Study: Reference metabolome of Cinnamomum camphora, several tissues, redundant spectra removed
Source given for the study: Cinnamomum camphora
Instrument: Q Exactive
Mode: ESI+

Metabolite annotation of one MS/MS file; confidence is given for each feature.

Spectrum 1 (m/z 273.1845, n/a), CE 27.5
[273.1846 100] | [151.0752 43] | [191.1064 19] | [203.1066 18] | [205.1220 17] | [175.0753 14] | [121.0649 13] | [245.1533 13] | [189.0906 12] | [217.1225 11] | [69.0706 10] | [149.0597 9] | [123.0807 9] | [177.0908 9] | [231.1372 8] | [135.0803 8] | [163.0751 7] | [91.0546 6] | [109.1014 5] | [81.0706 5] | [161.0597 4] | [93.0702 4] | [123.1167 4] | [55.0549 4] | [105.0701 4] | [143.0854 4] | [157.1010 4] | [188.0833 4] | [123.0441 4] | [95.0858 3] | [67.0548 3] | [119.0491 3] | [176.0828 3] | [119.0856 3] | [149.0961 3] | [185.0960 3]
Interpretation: Composition C18H25O2+; not identified further.
Peak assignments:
55.0549: C4H7+
67.0548: C5H7+
69.0706: C5H9+
81.0706: C6H9+
91.0546: C7H7+
93.0702: C7H9+
95.0858: C7H11+
105.0701: C8H9+
109.1014: C8H13+
119.0491: C8H7O+
119.0856: C9H11+
121.0649: C8H9O+
123.0441: C7H7O2+
123.0807: C8H11O+
123.1167: C9H15+
135.0803: C9H11O+
143.0854: C11H11+
149.0597: C9H9O2+
149.0961: C10H13O+
151.0752: C9H11O2+
157.1010: C12H13+
161.0597: C10H9O2+
163.0751: C10H11O2+
175.0753: C11H11O2+ (loss of C7H14)
177.0908: C11H13O2+ (loss of C7H12)
185.0960: C13H13O+ (loss of C5H12O)
189.0906: C12H13O2+ (loss of C6H12)
191.1064: C12H15O2+ (loss of C6H10)
203.1066: C13H15O2+ (loss of C5H10)
205.1220: C13H17O2+ (loss of C5H8)
217.1225: C14H17O2+ (loss of C4H8)
231.1372: C15H19O2+ (loss of C3H6)
245.1533: C16H21O2+ (loss of C2H4)
273.1846: precursor

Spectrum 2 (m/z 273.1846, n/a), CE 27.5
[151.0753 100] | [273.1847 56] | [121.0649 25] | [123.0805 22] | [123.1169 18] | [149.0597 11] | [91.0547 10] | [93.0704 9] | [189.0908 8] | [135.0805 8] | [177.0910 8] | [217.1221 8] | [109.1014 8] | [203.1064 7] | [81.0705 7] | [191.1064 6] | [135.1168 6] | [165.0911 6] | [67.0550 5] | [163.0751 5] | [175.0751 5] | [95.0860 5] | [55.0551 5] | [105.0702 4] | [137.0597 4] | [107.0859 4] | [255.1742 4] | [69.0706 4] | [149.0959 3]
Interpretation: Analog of Cannabidiorcol (C=C(C)C1CCC(C)=CC1c1c(O)cc(C)cc1O); mass difference +14.0157, +CH2. Ion C18H25O2+, neutral C18H24O2. Likely change: one more CH2 (methylated form or homolog). The formula is firmer than the structure.
Peak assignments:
55.0551: C4H7+
67.0550: C5H7+
69.0706: C5H9+
81.0705: C6H9+
91.0547: C7H7+
93.0704: C7H9+
95.0860: C7H11+
105.0702: C8H9+
107.0859: C8H11+
109.1014: C8H13+
121.0649: C8H9O+
123.0805: C8H11O+
123.1169: C9H15+
135.0805: C9H11O+
135.1168: C10H15+
137.0597: C8H9O2+
149.0597: C9H9O2+
149.0959: C10H13O+
151.0753: C9H11O2+
163.0751: C10H11O2+
165.0911: C10H13O2+
175.0751: C11H11O2+ (loss of C7H14)
177.0910: C11H13O2+ (loss of C7H12)
189.0908: C12H13O2+ (loss of C6H12)
191.1064: C12H15O2+ (loss of C6H10)
203.1064: C13H15O2+ (loss of C5H10)
217.1221: C14H17O2+ (loss of C4H8)
273.1847: precursor

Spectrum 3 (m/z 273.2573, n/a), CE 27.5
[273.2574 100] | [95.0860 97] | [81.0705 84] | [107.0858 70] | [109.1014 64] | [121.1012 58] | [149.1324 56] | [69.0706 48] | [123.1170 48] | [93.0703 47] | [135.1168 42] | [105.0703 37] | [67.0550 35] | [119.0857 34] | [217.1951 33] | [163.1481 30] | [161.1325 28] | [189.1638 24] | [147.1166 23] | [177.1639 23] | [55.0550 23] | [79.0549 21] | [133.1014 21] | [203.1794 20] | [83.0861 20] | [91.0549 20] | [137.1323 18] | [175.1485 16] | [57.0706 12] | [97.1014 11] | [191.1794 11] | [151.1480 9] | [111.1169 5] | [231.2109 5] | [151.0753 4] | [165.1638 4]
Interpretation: Composition C20H33+; not identified further.
Peak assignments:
55.0550: C4H7+
57.0706: C4H9+
67.0550: C5H7+
69.0706: C5H9+
79.0549: C6H7+
81.0705: C6H9+
83.0861: C6H11+
91.0549: C7H7+
93.0703: C7H9+
95.0860: C7H11+
97.1014: C7H13+
105.0703: C8H9+
107.0858: C8H11+
109.1014: C8H13+
111.1169: C8H15+
119.0857: C9H11+
121.1012: C9H13+
123.1170: C9H15+
133.1014: C10H13+
135.1168: C10H15+
137.1323: C10H17+
147.1166: C11H15+
149.1324: C11H17+
151.1480: C11H19+
161.1325: C12H17+
163.1481: C12H19+
175.1485: C13H19+ (loss of C7H14)
177.1639: C13H21+ (loss of C7H12)
189.1638: C14H21+ (loss of C6H12)
191.1794: C14H23+ (loss of C6H10)
203.1794: C15H23+ (loss of C5H10)
217.1951: C16H25+ (loss of C4H8)
231.2109: C17H27+ (loss of C3H6)
273.2574: precursor
